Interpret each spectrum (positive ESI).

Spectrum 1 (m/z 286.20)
major [30-100%]	112.0508 85.0285 [C4H5O2+] 95.0600 154.0973 286.2021 [C15H28NO4+ (precursor)] 154.0611
moderate [10-30%]	227.1274 [C12H19O4+ (loss of C3H9N)] 112.0870 95.0240
minor [0-10%]	60.0810 [C3H10N+] 136.0860
ID: Lipid: CAR 8:1 (C15H27NO4, [M+H]+). Observed at 7.4 min.

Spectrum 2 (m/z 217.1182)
major [30-100%]	70.0649 [C4H8N+] 112.0755 [C6H10NO+]
moderate [10-30%]	175.1070 [C7H15N2O3+ (loss of C2H2O)]
minor [0-10%]	157.0974 [C7H13N2O2+ (loss of C2H4O2)] 84.0809 [C5H10N+] 115.0868 [C5H11N2O+] 84.0444
ID: Putatively 2,5-Bis(acetylamino)pentanoic acid (C9H16N2O4, [M+H]+): CC(=O)NCCCC(NC(C)=O)C(=O)O. Observed at 7.6 min.

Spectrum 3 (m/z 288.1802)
major [30-100%]	288.1836 [C14H26NO5+ (precursor)] 85.0650 [C5H9O+] 85.0286 [C4H5O2+]
moderate [10-30%]	57.0700 [C4H9+] 229.1072 [C11H17O5+ (loss of C3H9N)] 67.0544 [C5H7+]
minor [0-10%]	60.0810 [C3H10N+] 99.0802 [C6H11O+] 84.0810 [C5H10N+] 127.0750 [C7H11O2+] 70.0733 142.0866 [C7H12NO2+] 145.0858 [C7H13O3+] 81.0696 [C6H9+] 69.0699 [C5H9+] 84.0444 [C4H6NO+]
ID: CAR 7:1;O, C14H25NO5, [M+H]+; acylcarnitine by its class-specific fragments. Observed at 7.4 min.

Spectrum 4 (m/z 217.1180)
major [30-100%]	70.0650 [C4H8N+] 112.0757 [C6H10NO+]
moderate [10-30%]	175.1073 [C7H15N2O3+ (loss of C2H2O)] 84.0445
minor [0-10%]	84.0810 [C5H10N+] 157.0981 115.0871 [C5H11N2O+] 130.0497 199.1074 [C9H15N2O3+ (loss of H2O)] 129.1016 [C6H13N2O+ (loss of C3H4O3)]
ID: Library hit: 2,5-Bis(acetylamino)pentanoic acid; C9H16N2O4; [M+H]+; O=C(C)NCCCC(NC(C)=O)C(=O)O. Class: Carboxylic acids and derivatives. Observed at 7.3 min.

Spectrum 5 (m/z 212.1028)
major [30-100%]	124.0868 [C6H10N3+ (loss of C3H4O3)]
moderate [10-30%]	212.1030 [C9H14N3O3+ (precursor)] 166.0974 [C8H12N3O+ (loss of CH2O2)] 109.0764 [C6H9N2+] 170.0926 [C7H12N3O2+ (loss of C2H2O)] 83.0601 [C4H7N2+]
minor [0-10%]	96.0684 194.0929 [C9H12N3O2+ (loss of H2O)] 97.0759 [C5H9N2+] 56.0500 68.0498
ID: Level 3: C9H13N3O3 | [M+H]+ | N-Acetyl-3-methylhistidine or isomer | CC(=O)NC(Cc1cncn1C)C(=O)O. Belongs to Organic acids and derivatives > Carboxylic acids and derivatives. Observed at 7.7 min.

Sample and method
Organism or sample type: Homo sapiens
Mass spectrometer: Q Exactive
Study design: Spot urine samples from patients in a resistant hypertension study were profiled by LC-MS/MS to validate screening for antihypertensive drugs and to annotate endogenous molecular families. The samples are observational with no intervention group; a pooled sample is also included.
Smoking: ExSmoker
Method: pHILIC, Q Exactive, positive mode MS/MS
Material: urine
Extract: chloroform/methanol/water (1:3:1)
Clinical group: resistant hypertension patients
Study: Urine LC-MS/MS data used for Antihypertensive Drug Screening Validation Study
